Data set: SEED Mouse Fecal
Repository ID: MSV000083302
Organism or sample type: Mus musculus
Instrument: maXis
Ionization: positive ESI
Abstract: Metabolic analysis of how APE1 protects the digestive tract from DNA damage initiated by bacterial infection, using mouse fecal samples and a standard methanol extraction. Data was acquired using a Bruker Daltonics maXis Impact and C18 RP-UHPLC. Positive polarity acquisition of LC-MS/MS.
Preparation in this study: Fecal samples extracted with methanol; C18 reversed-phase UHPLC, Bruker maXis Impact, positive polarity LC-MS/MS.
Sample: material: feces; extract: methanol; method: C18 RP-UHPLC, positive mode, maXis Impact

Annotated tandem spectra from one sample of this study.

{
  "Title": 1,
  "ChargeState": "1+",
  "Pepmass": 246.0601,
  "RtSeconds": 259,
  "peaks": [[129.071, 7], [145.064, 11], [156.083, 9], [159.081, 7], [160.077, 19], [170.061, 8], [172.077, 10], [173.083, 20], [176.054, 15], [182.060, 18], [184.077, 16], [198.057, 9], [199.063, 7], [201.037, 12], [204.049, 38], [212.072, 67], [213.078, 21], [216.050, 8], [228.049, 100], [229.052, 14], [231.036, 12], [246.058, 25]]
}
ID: Likely formula C13H11NO2S ([M+H]+, ion C13H12NO2S+). (p = 0.98).
Peak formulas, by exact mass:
  246.058 precursor
  228.049 C13H10NOS+ loss of H2O
  216.050 C12H10NOS+ loss of CH2O
  212.072 C13H10NO2+ loss of H2S
  204.049 C11H10NOS+ loss of C2H2O
  201.037 C12H9OS+ loss of CH3NO
  198.057 C12H8NO2+ loss of CH4S
  184.077 C12H10NO+ loss of CH2OS
  182.060 C12H8NO+ loss of CH4OS
  176.054 C10H10NS+ loss of C3H2O2
  172.077 C11H10NO+ loss of C2H2OS
  170.061 C11H8NO+ loss of C2H4OS
  160.077 C10H10NO+ loss of C3H2OS
  159.081 C11H11O+ loss of C2HNOS
  156.083 C11H10N+ loss of C2H2O2S
  145.064 C10H9O+
  129.071 C10H9+

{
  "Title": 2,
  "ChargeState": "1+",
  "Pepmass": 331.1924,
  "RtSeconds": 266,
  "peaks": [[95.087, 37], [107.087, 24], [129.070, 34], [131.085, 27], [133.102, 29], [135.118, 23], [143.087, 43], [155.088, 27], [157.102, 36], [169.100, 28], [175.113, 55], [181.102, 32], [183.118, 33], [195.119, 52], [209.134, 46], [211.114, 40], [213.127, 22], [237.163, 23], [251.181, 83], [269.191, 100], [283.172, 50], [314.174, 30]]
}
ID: Ion formula C20H27O4+; adduct and structure open. (p = 1.00).
Peak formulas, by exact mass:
  283.172 C19H23O2+ loss of CH4O2
  269.191 C19H25O+ loss of CH2O3
  251.181 C19H23+ loss of CH4O4
  237.163 C18H21+ loss of C2H6O4
  213.127 C15H17O+
  211.114 C15H15O+
  209.134 C16H17+
  195.119 C15H15+
  183.118 C14H15+
  181.102 C14H13+
  175.113 C12H15O+
  157.102 C12H13+
  155.088 C12H11+
  143.087 C11H11+
  135.118 C10H15+
  133.102 C10H13+
  131.085 C10H11+
  129.070 C10H9+
  107.087 C8H11+
  95.087 C7H11+

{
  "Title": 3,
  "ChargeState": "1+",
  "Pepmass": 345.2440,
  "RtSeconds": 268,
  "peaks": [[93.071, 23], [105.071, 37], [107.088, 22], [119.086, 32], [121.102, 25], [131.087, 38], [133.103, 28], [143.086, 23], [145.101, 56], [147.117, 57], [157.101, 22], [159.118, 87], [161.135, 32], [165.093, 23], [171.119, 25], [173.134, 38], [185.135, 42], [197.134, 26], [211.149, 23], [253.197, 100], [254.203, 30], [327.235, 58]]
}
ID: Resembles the [M+H-H2O]+ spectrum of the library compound (COC(=O)C1(C)CCCC2(C)C3CCC4CC3(CCC12)CC4C(=O)O, m/z 331.2268); the precursor differs by +CH2. That gives C22H33O3+. The scaffold is a hypothesis.
Peak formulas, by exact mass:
  327.235 C22H31O2+ loss of H2O
  253.197 C19H25+ loss of C3H8O3
  211.149 C16H19+
  197.134 C15H17+
  185.135 C14H17+
  173.134 C13H17+
  171.119 C13H15+
  161.135 C12H17+
  159.118 C12H15+
  157.101 C12H13+
  147.117 C11H15+
  145.101 C11H13+
  143.086 C11H11+
  133.103 C10H13+
  131.087 C10H11+
  121.102 C9H13+
  119.086 C9H11+
  107.088 C8H11+
  105.071 C8H9+
  93.071 C7H9+

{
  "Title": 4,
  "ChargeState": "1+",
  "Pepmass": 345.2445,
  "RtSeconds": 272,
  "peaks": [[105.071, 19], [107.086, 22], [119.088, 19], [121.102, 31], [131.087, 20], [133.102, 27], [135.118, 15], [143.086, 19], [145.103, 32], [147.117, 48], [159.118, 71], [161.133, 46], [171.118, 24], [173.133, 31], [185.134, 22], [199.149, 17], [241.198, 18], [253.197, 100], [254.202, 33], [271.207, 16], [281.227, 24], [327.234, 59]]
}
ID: Ion formula C22H33O3+; adduct and structure open. (p = 1.00).
Chance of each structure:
  Dinorhyocholic acid, CC(C(=O)O)C1CCC2C3C(O)C(O)C4CC(O)CCC4(C)C3CCC12C as [M+H-2H2O]+ 0.17
  CC1C(=O)OC2CC3C4CCC5CC6OC6CC5(C)C4CCC3(C)C21 as [M+H]+ 0.09
  CC1C(=O)OC2CC3C4CCC5CC(O)C(O)CC5(C)C4CCC3(C)C21 as [M+H-H2O]+ 0.07
  CC(C(=O)O)C1CCC2C3CC(=O)C45CC4CCC5(C)C3CCC12C as [M+H]+ 0.04
  CC1C(=O)OC2CC3C4CCC5CC(=O)CCC5(C)C4CCC3(C)C21 as [M+H]+ 0.04
  something else 0.59
Peak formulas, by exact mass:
  327.234 C22H31O2+ loss of H2O
  281.227 C21H29+ loss of CH2O2 + H2O
  271.207 C19H27O+ loss of C3H6O2
  253.197 C19H25+ loss of C3H8O3
  241.198 C18H25+
  199.149 C15H19+
  185.134 C14H17+
  173.133 C13H17+
  171.118 C13H15+
  161.133 C12H17+
  159.118 C12H15+
  147.117 C11H15+
  145.103 C11H13+
  143.086 C11H11+
  135.118 C10H15+
  133.102 C10H13+
  131.087 C10H11+
  121.102 C9H13+
  119.088 C9H11+
  107.086 C8H11+
  105.071 C8H9+

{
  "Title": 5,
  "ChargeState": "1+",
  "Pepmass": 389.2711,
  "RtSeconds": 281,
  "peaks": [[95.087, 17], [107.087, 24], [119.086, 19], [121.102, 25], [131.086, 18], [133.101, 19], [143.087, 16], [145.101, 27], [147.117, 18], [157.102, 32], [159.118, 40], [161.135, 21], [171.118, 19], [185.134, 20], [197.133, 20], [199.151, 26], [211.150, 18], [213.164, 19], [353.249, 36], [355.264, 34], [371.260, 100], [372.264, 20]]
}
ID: Ion formula C24H37O4+; adduct and structure open. Likely class: Steroids and steroid derivatives. (p = 1.00).
Peak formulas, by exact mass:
  371.260 C24H35O3+ loss of H2O
  353.249 C24H33O2+ loss of 2 H2O
  213.164 C16H21+
  211.150 C16H19+
  199.151 C15H19+
  197.133 C15H17+
  185.134 C14H17+
  171.118 C13H15+
  161.135 C12H17+
  159.118 C12H15+
  157.102 C12H13+
  147.117 C11H15+
  145.101 C11H13+
  143.087 C11H11+
  133.101 C10H13+
  131.086 C10H11+
  121.102 C9H13+
  119.086 C9H11+
  107.087 C8H11+
  95.087 C7H11+

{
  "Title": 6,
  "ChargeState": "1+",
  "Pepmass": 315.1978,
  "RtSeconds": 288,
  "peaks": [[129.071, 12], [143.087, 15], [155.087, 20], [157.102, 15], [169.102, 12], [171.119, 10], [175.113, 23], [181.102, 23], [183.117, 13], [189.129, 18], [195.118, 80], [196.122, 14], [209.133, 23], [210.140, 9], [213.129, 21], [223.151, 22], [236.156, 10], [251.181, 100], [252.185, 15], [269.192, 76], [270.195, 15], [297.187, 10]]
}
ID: Ion formula C20H27O3+; adduct and structure open. Likely class: Prenol lipids. (p = 1.00).
Peak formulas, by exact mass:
  297.187 C20H25O2+ loss of H2O
  269.192 C19H25O+ loss of CH2O2
  251.181 C19H23+ loss of CH2O2 + H2O
  223.151 C17H19+ loss of C3H8O3
  213.129 C15H17O+
  209.133 C16H17+
  195.118 C15H15+
  189.129 C13H17O+
  183.117 C14H15+
  181.102 C14H13+
  175.113 C12H15O+
  171.119 C13H15+
  169.102 C13H13+
  157.102 C12H13+
  155.087 C12H11+
  143.087 C11H11+
  129.071 C10H9+

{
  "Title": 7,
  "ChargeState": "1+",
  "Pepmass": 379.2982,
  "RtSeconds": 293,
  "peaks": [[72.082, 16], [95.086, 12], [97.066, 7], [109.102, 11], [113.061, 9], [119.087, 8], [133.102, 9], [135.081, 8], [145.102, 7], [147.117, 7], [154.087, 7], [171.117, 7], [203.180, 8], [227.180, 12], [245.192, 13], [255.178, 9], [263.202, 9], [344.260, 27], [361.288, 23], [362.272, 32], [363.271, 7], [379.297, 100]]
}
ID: Likely formula C22H38N2O3 ([M+H]+, ion C22H39N2O3+). (p = 0.80).
Peak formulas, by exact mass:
  379.297 precursor
  362.272 C22H36NO3+ loss of NH3
  361.288 C22H37N2O2+ loss of H2O
  344.260 C22H34NO2+ loss of H2O + NH3
  263.202 C17H27O2+
  245.192 C17H25O+
  203.180 C15H23+
  171.117 C13H15+
  154.087 C8H12NO2+
  147.117 C11H15+
  145.102 C11H13+
  135.081 C9H11O+
  133.102 C10H13+
  119.087 C9H11+
  113.061 C6H9O2+
  109.102 C8H13+
  97.066 C6H9O+
  95.086 C7H11+
  72.082 C4H10N+

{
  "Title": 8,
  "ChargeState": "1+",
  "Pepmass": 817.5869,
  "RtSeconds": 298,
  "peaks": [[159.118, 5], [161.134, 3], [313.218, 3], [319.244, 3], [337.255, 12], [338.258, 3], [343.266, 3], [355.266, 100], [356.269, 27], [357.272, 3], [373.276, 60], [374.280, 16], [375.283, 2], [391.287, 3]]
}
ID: Ion formula C48H81O10+; adduct and structure open. (p = 1.00).
Chance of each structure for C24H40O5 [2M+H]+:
  cholic acid, CC(CCC(=O)O)C1CCC2C3C(O)CC4CC(O)CCC4(C)C3CC(O)C12C 0.30
  something else 0.70
Peak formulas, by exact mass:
  373.276 C24H37O3+
  355.266 C24H35O2+
  337.255 C24H33O+
  159.118 C12H15+
